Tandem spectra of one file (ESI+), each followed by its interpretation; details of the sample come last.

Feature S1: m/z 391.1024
**over 50%** 215.070 [C13H11O3+]
**20 to 50%** 137.023 [C7H5O3+]	149.023 [C8H5O3+]
**5 to 20%** 153.091 [C9H13O2+]	133.065 [C9H9O+]	199.096	105.033 [C7H5O+]	100.076	181.086 [C10H13O3+]	228.102
Assignment: Likely formula C19H18O9 ([M+H]+, ion C19H19O9+). Retention 2.6 min.

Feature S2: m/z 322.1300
**over 50%** 141.091 [C8H13O2+]	217.089 [C10H17O3S+]	123.080 [C8H11O+]	130.050 [C5H8NO3+]	120.081 [C8H10N+]
**20 to 50%** 122.027 [C3H8NO2S+]	97.065 [C6H9O+]	166.086 [C9H12NO2+]	95.085 [C7H11+]	199.079 [C10H15O2S+]
Assignment: Likely formula C13H23NO6S ([M+H]+, ion C13H24NO6S+). Retention 2.4 min.

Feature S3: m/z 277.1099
**over 50%** 259.100 [C12H19O4S+ (loss of H2O)]
**20 to 50%** 179.052 [C10H11OS+ (loss of C2H10O4)]	223.079 [C12H15O2S+ (loss of 3 H2O)]	277.110 [C12H21O5S+ (precursor)]	161.096 [C11H13O+]
**5 to 20%** 195.084 [C11H15OS+ (loss of CH6O4)]	97.011 [C5H5S+]	119.086 [C9H11+]	189.091 [C12H13O2+ (loss of H8O3S)]	199.079 [C10H15O2S+ (loss of C2H6O3)]
Assignment: Likely formula C12H20O5S ([M+H]+, ion C12H21O5S+). Retention 2.4 min.

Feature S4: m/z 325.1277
**over 50%** 149.096 [C10H13O+]
**20 to 50%** 85.029 [C4H5O2+]	141.018 [C6H5O4+]
**5 to 20%** 121.065 [C8H9O+]	113.023 [C5H5O3+]	131.034 [C5H7O4+]	173.096 [C12H13O+]	73.029 [C3H5O2+]	103.039 [C4H7O3+]	159.029 [C6H7O5+]
Assignment: The ion is C16H21O7+. Retention 2.6 min.

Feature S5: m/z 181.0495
**over 50%** 105.034 [C7H5O+ (loss of C2H4O3)]
**20 to 50%** 135.044 [C8H7O2+ (loss of CH2O2)]	121.101	181.051 [C9H9O4+ (precursor)]
**5 to 20%** 106.037	135.080	139.039 [C7H7O3+ (loss of C2H2O)]	93.070 [C7H9+ (loss of C2O4)]	79.054 [C6H7+]	107.086
Assignment: Likely formula C9H8O4 ([M+H]+, ion C9H9O4+). Retention 2.6 min.

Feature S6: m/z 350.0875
**over 50%** 174.055 [C10H8NO2+]
**20 to 50%** 146.060 [C9H8NO+]
**5 to 20%** 350.088 [C16H16NO8+ (precursor)]	85.028 [C4H5O2+]	332.076 [C16H14NO7+ (loss of H2O)]	139.112	129.055 [C6H9O3+]	114.066	173.972	199.988
Assignment: Likely formula C16H15NO8 ([M+H]+, ion C16H16NO8+). Retention 2.4 min.

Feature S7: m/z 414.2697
**over 50%** 89.060 [C4H9O2+]	133.086 [C6H13O3+]
**20 to 50%** 177.112 [C8H17O4+]	351.202 [C16H31O8+ (loss of C2H9NO)]	113.060 [C6H9O2+]	87.044 [C4H7O2+]
**5 to 20%** 414.271 [C18H40NO9+ (precursor)]	283.174 [C12H27O7+]	203.073	239.124
Assignment: The ion is C18H40NO9+. This ion alone may not settle the call. Retention 2.7 min.

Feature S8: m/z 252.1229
**over 50%** 120.081 [C8H10N+]
**20 to 50%** 166.086 [C9H12NO2+ (loss of C4H6O2)]
**5 to 20%** 206.118 [C12H16NO2+ (loss of CH2O2)]	177.055
**up to 5%** 121.084	87.044 [C4H7O2+]	252.124 [C13H18NO4+ (precursor)]	146.060 [C9H8NO+]	114.066	189.094
Assignment: Level 3: related to the [M+H]+ ion of 3-hydroxypentanoyl phenylalanine, CCC(O)CC(=O)NC(Cc1ccccc1)C(=O)O, with -CH2 (-14.0157 Da). (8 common, 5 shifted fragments) Likely C13H17NO4, observed as [M+H]+. Probably one CH2 fewer (demethylated form or lower homolog); the site is not known. The link is tentative. Retention 2.6 min.

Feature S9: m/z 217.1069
**over 50%** 153.091 [C9H13O2+ (loss of CH2O2 + H2O)]	135.080 [C9H11O+ (loss of CH6O4)]	93.070 [C7H9+]	199.096 [C10H15O4+ (loss of H2O)]	125.096 [C8H13O+ (loss of C2H4O4)]
**20 to 50%** 163.075 [C10H11O2+ (loss of 3 H2O)]
**5 to 20%** 117.070 [C9H9+]	91.054 [C7H7+]	181.086 [C10H13O3+ (loss of 2 H2O)]	107.085 [C8H11+]
Assignment: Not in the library, but it fragments like Alyxialactone (CC1C(O)CC2C(CO)C(=O)OCC12) offset by +15.9949 = +O. 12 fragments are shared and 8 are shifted. Formula C10H16O5, [M+H]+. The formula is firmer than the structure. Retention 2.7 min.

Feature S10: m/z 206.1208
**over 50%** 189.094 [C9H17O2S+ (loss of NH3)]	83.086 [C6H11+]	111.080 [C7H11O+ (loss of C2H9NOS)]
**20 to 50%** 147.080	129.091 [C7H13O2+ (loss of C2H7NS)]	161.096	91.054 [C7H7+]	61.011 [C2H5S+]
**5 to 20%** 55.055 [C4H7+]	163.003
Assignment: Ion formula probably C9H20NO2S+. Retention 2.7 min.

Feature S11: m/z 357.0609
**over 50%** 122.027 [C3H8NO2S+]	135.047 [C5H11O2S+]	164.038 [C5H10NO3S+]
**20 to 50%** 130.050 [C5H8NO3+]	194.030 [C6H12NO2S2+]	81.001 [CH5O2S+]
**5 to 20%** 228.018 [C6H14NO2S3+]	88.039 [C3H6NO2+]	76.022 [C2H6NS+]	118.032 [C4H8NOS+]
Assignment: Likely formula C11H20N2O5S3 ([M+H]+, ion C11H21N2O5S3+). Retention 2.3 min.
Structure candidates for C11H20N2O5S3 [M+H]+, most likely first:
  CC(=O)NC(CSC(=S)NCCCCS(C)(=O)=O)C(=O)O (in silico): 16%
  other: 84%

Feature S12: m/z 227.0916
**over 50%** 167.070 [C9H11O3+ (loss of C2H4O2)]
**20 to 50%** 163.075 [C10H11O2+ (loss of CH2O2 + H2O)]
**5 to 20%** 135.080 [C9H11O+ (loss of C2H4O4)]	107.085 [C8H11+]	139.075 [C8H11O2+ (loss of C3H4O3)]	168.074	191.107
**up to 5%** 209.081 [C11H13O4+ (loss of H2O)]	209.117	191.070
Assignment: Likely formula C11H14O5 ([M+H]+, ion C11H15O5+). Retention 2.7 min.
Structure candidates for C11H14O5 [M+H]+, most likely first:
  O=C1CC2CCCC3CC4OOC23C(O1)O4: 28%
  3-(3-methylfuran-2,5-diyl)-dipropionic acid, Cc1cc(CCC(=O)O)oc1CCC(=O)O: 4%
  other: 68%

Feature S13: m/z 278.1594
**over 50%** 225.112 [C12H17O4+ (loss of 2 H2O + NH3)]	243.123 [C12H19O5+ (loss of H2O + NH3)]
**20 to 50%** 86.096	125.060 [C7H9O2+]	207.102 [C12H15O3+ (loss of H9NO3)]	199.096 [C10H15O4+ (loss of C2H9NO2)]	153.091 [C9H13O2+]	161.096 [C11H13O+]	189.091 [C12H13O2+ (loss of H11NO4)]	61.040
Assignment: The ion is C12H24NO6+. Retention 2.5 min.

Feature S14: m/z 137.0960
**over 50%** 91.054 [C7H7+ (loss of C2H6O)]	137.096 [C9H13O+ (precursor)]	93.070 [C7H9+ (loss of C2H4O)]	119.086 [C9H11+ (loss of H2O)]	81.070 [C6H9+ (loss of C3H4O)]	67.055 [C5H7+ (loss of C4H6O)]
**20 to 50%** 95.085 [C7H11+ (loss of C2H2O)]	109.065 [C7H9O+ (loss of C2H4)]	109.101 [C8H13+ (loss of CO)]	79.054 [C6H7+ (loss of C3H6O)]
Assignment: The ion is C9H13O+. Retention 2.4 min.

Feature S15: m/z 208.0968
**over 50%** 90.055 [C3H8NO2+]	91.054 [C7H7+]
**20 to 50%** 120.081 [C8H10N+ (loss of C3H4O3)]
**5 to 20%** 108.044 [C6H6NO+]	162.091 [C10H12NO+ (loss of CH2O2)]	133.052	101.060 [C5H9O2+]
**up to 5%** 180.102 [C10H14NO2+ (loss of CO)]	122.060 [C7H8NO+ (loss of C4H6O2)]	208.097 [C11H14NO3+ (precursor)]
Assignment: Likely formula C11H13NO3 ([M+H]+, ion C11H14NO3+). Retention 2.5 min.
Structure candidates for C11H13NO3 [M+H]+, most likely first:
  phenylacetylalanine, CC(NC(=O)Cc1ccccc1)C(=O)O: 10%
  Phenylacetylglycine methyl ester, COC(=O)CNC(=O)Cc1ccccc1: 3%
  other: 87%

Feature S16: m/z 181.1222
**over 50%** 121.101 [C9H13+ (loss of C2H4O2)]
**5 to 20%** 105.033	93.070 [C7H9+ (loss of C4H8O2)]	135.117 [C10H15+ (loss of CH2O2)]	163.112 [C11H15O+ (loss of H2O)]	107.085 [C8H11+ (loss of C3H6O2)]	181.122 [C11H17O2+ (precursor)]	145.101 [C11H13+ (loss of 2 H2O)]	106.037	135.080 [C9H11O+ (loss of C2H6O)]
Assignment: The ion is C11H17O2+. Retention 2.7 min.

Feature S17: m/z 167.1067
**over 50%** 107.085 [C8H11+ (loss of C2H4O2)]	139.075 [C8H11O2+ (loss of C2H4)]
**20 to 50%** 149.096 [C10H13O+ (loss of H2O)]	121.101 [C9H13+ (loss of CH2O2)]	93.070 [C7H9+ (loss of C3H6O2)]	79.054 [C6H7+ (loss of C4H8O2)]	120.081	84.960	111.080 [C7H11O+ (loss of C3H4O)]
**5 to 20%** 167.106 [C10H15O2+ (precursor)]
Assignment: Precursor ion composition C10H15O2+; no structure assigned. Retention 2.4 min.

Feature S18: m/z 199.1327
**over 50%** 181.122 [C11H17O2+ (loss of H2O)]	121.101 [C9H13+ (loss of C2H6O3)]	93.070 [C7H9+]	163.112 [C11H15O+ (loss of 2 H2O)]	153.127 [C10H17O+ (loss of CH2O2)]	145.101 [C11H13+ (loss of 3 H2O)]	135.117 [C10H15+ (loss of CH2O2 + H2O)]	83.049 [C5H7O+]
**20 to 50%** 135.080 [C9H11O+ (loss of C2H8O2)]	107.085 [C8H11+ (loss of C3H8O3)]
Assignment: The ion is C11H19O3+. Retention 2.7 min.

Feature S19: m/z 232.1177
**over 50%** 86.096 [C5H12N+]	202.086
**20 to 50%** 101.023 [C4H5O3+]	100.039 [C4H6NO2+]	132.102 [C6H14NO2+]	168.102 [C9H14NO2+ (loss of CH2O2 + H2O)]	214.087
**5 to 20%** 186.113 [C9H16NO3+ (loss of CH2O2)]	184.076	91.054 [C7H7+]
Assignment: Likely formula C10H17NO5 ([M+H]+, ion C10H18NO5+). Retention 2.4 min.
Structure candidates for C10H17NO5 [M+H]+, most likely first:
  2-(3-carboxypropanoylamino)-3-methylpentanoic acid, CCC(C)C(NC(=O)CCC(=O)O)C(=O)O: 29%
  N-succinyl-leucine, CC(C)CC(NC(=O)CCC(=O)O)C(=O)O: 10%
  other: 61%

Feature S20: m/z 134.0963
**over 50%** 134.096 [C9H12N+ (precursor)]	117.070 [C9H9+ (loss of NH3)]
**20 to 50%** 107.085 [C8H11+ (loss of HCN)]	105.070 [C8H9+ (loss of CH3N)]	93.070 [C7H9+ (loss of C2H3N)]	79.054 [C6H7+ (loss of C3H5N)]
**5 to 20%** 91.054 [C7H7+ (loss of C2H5N)]	106.065 [C7H8N+ (loss of C2H4)]	115.054	95.049
Assignment: The ion is C9H12N+. Retention 2.4 min.

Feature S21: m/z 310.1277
**over 50%** 85.028 [C4H5O2+]
**20 to 50%** 251.055 [C12H11O6+ (loss of C3H9N)]	310.128 [C15H20NO6+ (precursor)]
**5 to 20%** 167.034 [C8H7O4+]	149.023 [C8H5O3+]
**up to 5%** 130.050 [C5H8NO3+]	60.081	251.139	123.044	111.044
Assignment: The ion is C15H20NO6+. Retention 2.3 min.

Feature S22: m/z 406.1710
**over 50%** 213.112 [C11H17O4+]
**5 to 20%** 195.102 [C11H15O3+]	149.096 [C10H13O+]	177.091 [C11H13O2+]	195.138 [C12H19O2+]	214.116	121.101 [C9H13+]
**up to 5%** 93.070	177.164	107.086
Assignment: Likely formula C17H24O10 ([M+NH4]+, ion C17H28NO10+). Retention 2.6 min.

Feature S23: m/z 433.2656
**over 50%** 86.097 [C5H12N+]	130.050 [C5H8NO3+]	219.134 [C9H19N2O4+]
**20 to 50%** 61.040	257.150 [C12H21N2O4+]	187.144 [C9H19N2O2+]	132.102 [C6H14NO2+]	197.130	284.160 [C13H22N3O4+]	147.076 [C5H11N2O3+]
Assignment: Likely formula C19H36N4O7 ([M+H]+, ion C19H37N4O7+). Retention 2.6 min.

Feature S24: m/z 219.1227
**over 50%** 137.096 [C9H13O+ (loss of CH6O4)]	119.085 [C9H11+]	201.112 [C10H17O4+ (loss of H2O)]
**20 to 50%** 192.065	91.054 [C7H7+]	95.085 [C7H11+]
**5 to 20%** 165.091 [C10H13O2+ (loss of 3 H2O)]	109.101 [C8H13+]	101.023 [C4H5O3+]	102.055
Assignment: Likely formula C10H18O5 ([M+H]+, ion C10H19O5+). Retention 2.4 min.

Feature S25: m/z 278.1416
**over 50%** 261.115 [C12H21O4S+ (loss of NH3)]	137.096 [C9H13O+]	119.085 [C9H11+]
**20 to 50%** 165.091 [C10H13O2+]	201.112 [C10H17O4+ (loss of C2H7NS)]	183.102 [C10H15O3+ (loss of C2H9NOS)]
**5 to 20%** 155.107 [C9H15O2+]	215.073 [C10H15O3S+ (loss of C2H9NO)]	147.080 [C10H11O+]	95.085 [C7H11+]
Assignment: The ion is C12H24NO4S+. Retention 2.7 min.

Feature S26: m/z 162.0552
**over 50%** 118.065 [C8H8N+ (loss of CO2)]	162.055 [C9H8NO2+ (precursor)]
**5 to 20%** 145.032	144.044 [C9H6NO+ (loss of H2O)]	58.066	73.011	116.049 [C8H6N+ (loss of CH2O2)]
**up to 5%** 91.054 [C7H7+ (loss of C2HNO2)]	99.026	119.069
Assignment: The ion is C9H8NO2+. Retention 2.4 min.

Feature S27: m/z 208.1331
**over 50%** 105.034 [C7H5O+]	162.128 [C11H16N+ (loss of CH2O2)]	208.133 [C12H18NO2+ (precursor)]
**20 to 50%** 190.123 [C12H16NO+ (loss of H2O)]
**5 to 20%** 133.052 [C8H7NO+•]	132.044	180.138 [C11H18NO+ (loss of CO)]	106.065 [C7H8N+]	190.050	164.071 [C9H10NO2+ (loss of C3H8)]
Assignment: The ion is C12H18NO2+. Retention 2.5 min.

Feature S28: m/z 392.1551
**over 50%** 181.086 [C10H13O3+]	153.091 [C9H13O2+]	135.080 [C9H11O+]	199.097 [C10H15O4+]
**20 to 50%** 149.023 [C8H5O3+]	139.075 [C8H11O2+]	216.160 [C11H22NO3+]
**5 to 20%** 163.075 [C10H11O2+]	215.070 [C13H11O3+]	93.070 [C7H9+]
Assignment: The ion is C16H26NO10+. Retention 2.6 min.

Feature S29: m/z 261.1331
**over 50%** 225.112 [C12H17O4+ (loss of 2 H2O)]	85.029 [C4H5O2+]	125.060 [C7H9O2+]	161.096 [C11H13O+]	207.102 [C12H15O3+ (loss of 3 H2O)]
**20 to 50%** 189.091 [C12H13O2+ (loss of H8O4)]	243.123 [C12H19O5+ (loss of H2O)]	119.086 [C9H11+]	143.070 [C7H11O3+]	179.107 [C11H15O2+ (loss of CH6O4)]
Assignment: Likely formula C12H20O6 ([M+H]+, ion C12H21O6+). Retention 2.6 min.

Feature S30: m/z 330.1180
**over 50%** 154.086 [C8H12NO2+]
**20 to 50%** 85.028 [C4H5O2+]
**5 to 20%** 123.080 [C8H11O+]	151.075 [C9H11O2+]	123.117 [C9H15+]	60.081 [C3H10N+]	114.066
**up to 5%** 253.143	225.112 [C12H17O4+]	155.090
Assignment: Ion formula probably C14H20NO8+. Retention 2.3 min.

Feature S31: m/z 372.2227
**over 50%** 99.044 [C5H7O2+]
**5 to 20%** 197.117 [C11H17O3+]	89.060 [C4H9O2+]	117.055 [C5H9O3+]	73.029 [C3H5O2+]	133.086 [C6H13O3+]	179.107 [C11H15O2+]	161.081 [C7H13O4+]
**up to 5%** 85.029 [C4H5O2+]	135.117
Assignment: Likely formula C15H30O9 ([M+NH4]+, ion C15H34NO9+). Retention 2.5 min.
Structure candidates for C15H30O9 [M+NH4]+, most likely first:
  O=C(O)CCOCCOCCOCCOCCOCCOCCO: 30%
  O=C(CCOCCOCCOCCO)OCCOCCOCCO (in silico): 8%
  other: 62%

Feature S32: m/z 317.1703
**over 50%** 97.101 [C7H13+]	85.028 [C4H5O2+]	170.117 [C9H16NO2+]	130.050 [C5H8NO3+]
**20 to 50%** 129.066 [C5H9N2O2+]	84.044 [C4H6NO+]	109.101 [C8H13+]	143.107 [C8H15O2+]	147.076 [C5H11N2O3+]	125.096 [C8H13O+]
Assignment: Likely formula C14H24N2O6 ([M+H]+, ion C14H25N2O6+). Class: Carboxylic acids and derivatives. Retention 2.4 min.

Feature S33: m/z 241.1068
**over 50%** 177.091 [C11H13O2+ (loss of CH2O2 + H2O)]	181.086 [C10H13O3+ (loss of C2H4O2)]	159.081 [C11H11O+ (loss of CH6O4)]	113.060 [C6H9O2+]	223.097 [C12H15O4+ (loss of H2O)]	71.049 [C4H7O+]	241.107 [C12H17O5+ (precursor)]	205.086 [C12H13O3+ (loss of 2 H2O)]
**20 to 50%** 117.070 [C9H9+]	163.075 [C10H11O2+ (loss of C2H6O3)]
Assignment: The ion is C12H17O5+. Retention 2.3 min.

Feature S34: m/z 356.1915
**over 50%** 103.039 [C4H7O3+]
**5 to 20%** 87.044 [C4H7O2+]	147.065 [C6H11O4+]	89.060 [C4H9O2+]	235.118 [C10H19O6+]	251.091	85.028 [C4H5O2+]	133.086 [C6H13O3+]	113.060 [C6H9O2+]	207.123 [C9H19O5+]
Assignment: Likely formula C14H26O9 ([M+NH4]+, ion C14H30NO9+). Class: Carboxylic acids and derivatives. Retention 2.5 min.

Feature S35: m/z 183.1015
**over 50%** 119.086 [C9H11+ (loss of CH2O2 + H2O)]	137.096 [C9H13O+ (loss of CH2O2)]
**20 to 50%** 95.085 [C7H11+ (loss of C3H4O3)]	91.054 [C7H7+ (loss of C3H8O3)]	109.101 [C8H13+ (loss of C2H2O3)]	93.070 [C7H9+ (loss of C3H6O3)]
**5 to 20%** 67.055 [C5H7+]	165.091 [C10H13O2+ (loss of H2O)]	147.080 [C10H11O+ (loss of 2 H2O)]	123.080 [C8H11O+ (loss of C2H4O2)]
Assignment: The ion is C10H15O3+. Retention 2.4 min.

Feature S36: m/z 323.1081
**over 50%** 192.051 [C7H14NOS2+]	75.027 [C3H7S+]	120.081 [C8H10N+]	130.050 [C5H8NO3+]
**20 to 50%** 194.067 [C7H16NOS2+]	160.043 [C6H10NO2S+]	162.022 [C5H8NO3S+]	146.063 [C6H12NOS+]	88.039 [C3H6NO2+]	131.053
Assignment: Likely formula C12H22N2O4S2 ([M+H]+, ion C12H23N2O4S2+). Retention 2.4 min.
Structure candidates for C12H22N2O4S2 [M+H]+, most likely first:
  CSCCNC(=O)CC(C)SCC(NC(C)=O)C(=O)O (in silico): 13%
  other: 87%

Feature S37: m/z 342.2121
**over 50%** 89.060 [C4H9O2+]	133.086 [C6H13O3+]	113.060 [C6H9O2+]
**20 to 50%** 87.044 [C4H7O2+]	307.174 [C14H27O7+ (loss of H2O + NH3)]	85.028 [C4H5O2+]
**5 to 20%** 177.112 [C8H17O4+]	131.070 [C6H11O3+]	221.139 [C10H21O5+]	219.123
Assignment: Likely formula C14H28O8 ([M+NH4]+, ion C14H32NO8+). Retention 2.5 min.

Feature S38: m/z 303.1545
**over 50%** 102.055 [C4H8NO2+]	86.096 [C5H12N+]	144.065 [C6H10NO3+]
**20 to 50%** 172.060 [C7H10NO4+]
**5 to 20%** 132.102 [C6H14NO2+]	85.028 [C4H5O2+]	70.029 [C3H4NO+]	201.123 [C9H17N2O3+]
**up to 5%** 215.139 [C10H19N2O3+ (loss of C3H4O3)]	225.126
Assignment: Likely formula C13H22N2O6 ([M+H]+, ion C13H23N2O6+). Retention 2.7 min.

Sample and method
Organism or sample type: Homo sapiens
Mass spectrometer: Q Exactive
Preparation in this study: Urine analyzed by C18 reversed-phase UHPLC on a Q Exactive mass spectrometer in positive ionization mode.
Material: urine
Method: C18 RP-UHPLC positive mode, Q Exactive
Clinical group: healthy
Data set: SEED Grants - - Urine
Keywords: GNPS, Urine, SEED Grants, Metabolomics
